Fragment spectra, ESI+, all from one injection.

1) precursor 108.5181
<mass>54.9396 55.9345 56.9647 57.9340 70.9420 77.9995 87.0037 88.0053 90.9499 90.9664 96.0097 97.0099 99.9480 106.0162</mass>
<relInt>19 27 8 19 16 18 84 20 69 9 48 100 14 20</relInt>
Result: Unknown. RT = 9.4 min

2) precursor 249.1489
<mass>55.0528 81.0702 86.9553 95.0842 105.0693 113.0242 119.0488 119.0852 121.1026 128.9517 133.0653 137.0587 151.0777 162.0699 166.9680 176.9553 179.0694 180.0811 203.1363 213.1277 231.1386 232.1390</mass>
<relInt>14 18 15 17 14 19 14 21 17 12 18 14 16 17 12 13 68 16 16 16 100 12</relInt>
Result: Composition C15H21O3+; not identified further. Estimated probability 0.97. RT = 9.0 min.
Assigned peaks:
m/z 231.1386 C15H19O2+ loss of H2O
m/z 213.1277 C15H17O+ loss of 2 H2O
m/z 179.0694 C10H11O3+ loss of C5H10
m/z 133.0653 C9H9O+
m/z 119.0852 C9H11+
m/z 119.0488 C8H7O+
m/z 113.0242 C5H5O3+
m/z 105.0693 C8H9+
m/z 81.0702 C6H9+
Structure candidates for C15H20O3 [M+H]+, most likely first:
0.10 Atractylenolide III, C=C1CCCC2(C)CC3(O)OC(=O)C(C)=C3CC12
0.04 Canellal, C=C1C(C)CCC2(C)C1CC=C(C=O)C2(O)C=O
0.86 none of these

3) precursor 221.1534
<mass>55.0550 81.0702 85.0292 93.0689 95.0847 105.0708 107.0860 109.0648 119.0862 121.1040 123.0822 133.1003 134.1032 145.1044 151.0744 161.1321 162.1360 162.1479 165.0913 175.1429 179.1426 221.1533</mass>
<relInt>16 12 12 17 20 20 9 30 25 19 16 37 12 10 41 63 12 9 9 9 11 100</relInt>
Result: Composition C14H21O2+; not identified further. Estimated probability 0.99. RT = 8.9 min.
Assigned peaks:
m/z 221.1533 precursor
m/z 179.1426 C12H19O+ loss of C2H2O
m/z 165.0913 C10H13O2+ loss of C4H8
m/z 161.1321 C12H17+ loss of C2H4O2
m/z 151.0744 C9H11O2+ loss of C5H10
m/z 133.1003 C10H13+ loss of C4H8O2
m/z 119.0862 C9H11+
m/z 109.0648 C7H9O+
m/z 107.0860 C8H11+
m/z 105.0708 C8H9+
m/z 95.0847 C7H11+
m/z 93.0689 C7H9+
m/z 85.0292 C4H5O2+
m/z 81.0702 C6H9+
m/z 55.0550 C4H7+

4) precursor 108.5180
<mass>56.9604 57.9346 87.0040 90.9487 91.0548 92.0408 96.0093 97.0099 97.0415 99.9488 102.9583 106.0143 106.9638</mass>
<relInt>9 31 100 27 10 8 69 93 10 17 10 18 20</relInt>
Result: Unassigned. RT = 9.1 min

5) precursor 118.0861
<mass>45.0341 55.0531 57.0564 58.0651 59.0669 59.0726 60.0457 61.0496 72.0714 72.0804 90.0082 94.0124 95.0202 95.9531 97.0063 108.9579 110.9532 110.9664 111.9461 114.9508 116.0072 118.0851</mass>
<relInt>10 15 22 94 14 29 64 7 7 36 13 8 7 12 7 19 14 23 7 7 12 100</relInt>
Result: Composition C5H12NO2+; not identified further. Class: Carboxylic acids and derivatives. Estimated probability 1.00. RT = 9.2 min.
Assigned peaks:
m/z 118.0851 precursor
m/z 72.0804 C4H10N+ loss of CH2O2
m/z 58.0651 C3H8N+ loss of C2H4O2
m/z 45.0341 C2H5O+ loss of C3H7NO

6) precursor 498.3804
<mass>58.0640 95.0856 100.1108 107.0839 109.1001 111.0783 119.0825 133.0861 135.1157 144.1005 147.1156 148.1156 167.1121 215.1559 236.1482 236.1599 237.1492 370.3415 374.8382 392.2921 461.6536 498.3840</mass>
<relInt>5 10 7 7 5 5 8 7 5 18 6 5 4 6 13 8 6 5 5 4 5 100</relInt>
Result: Lipid: LDGTS 18:2 (C28H51NO6, [M+H]+). RT = 9.2 min.
Assigned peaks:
m/z 498.3840 precursor
m/z 392.2921 C24H40O4+•
m/z 236.1482 C10H22NO5+
m/z 95.0856 C7H11+

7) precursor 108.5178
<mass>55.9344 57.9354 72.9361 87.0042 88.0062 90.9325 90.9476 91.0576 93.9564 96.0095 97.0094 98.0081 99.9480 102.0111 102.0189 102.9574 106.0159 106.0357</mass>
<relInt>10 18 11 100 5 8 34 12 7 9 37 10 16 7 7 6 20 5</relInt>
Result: No confident match or formula. RT = 9.4 min

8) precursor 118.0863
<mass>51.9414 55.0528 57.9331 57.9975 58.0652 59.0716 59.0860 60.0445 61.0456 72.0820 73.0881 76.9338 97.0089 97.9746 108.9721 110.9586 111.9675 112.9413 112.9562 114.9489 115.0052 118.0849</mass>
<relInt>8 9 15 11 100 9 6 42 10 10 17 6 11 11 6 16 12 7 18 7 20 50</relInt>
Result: Composition C5H12NO2+; not identified further. Estimated probability 1.00. RT = 9.0 min.
Assigned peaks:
m/z 118.0849 precursor
m/z 60.0445 C2H6NO+ loss of C3H6O
m/z 59.0860 C4H11+ loss of CHNO2
m/z 58.0652 C3H8N+ loss of C2H4O2

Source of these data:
Organism: Dictyotales
Mass spectrometer: UHPLC-ESI-MS qTof
Preparation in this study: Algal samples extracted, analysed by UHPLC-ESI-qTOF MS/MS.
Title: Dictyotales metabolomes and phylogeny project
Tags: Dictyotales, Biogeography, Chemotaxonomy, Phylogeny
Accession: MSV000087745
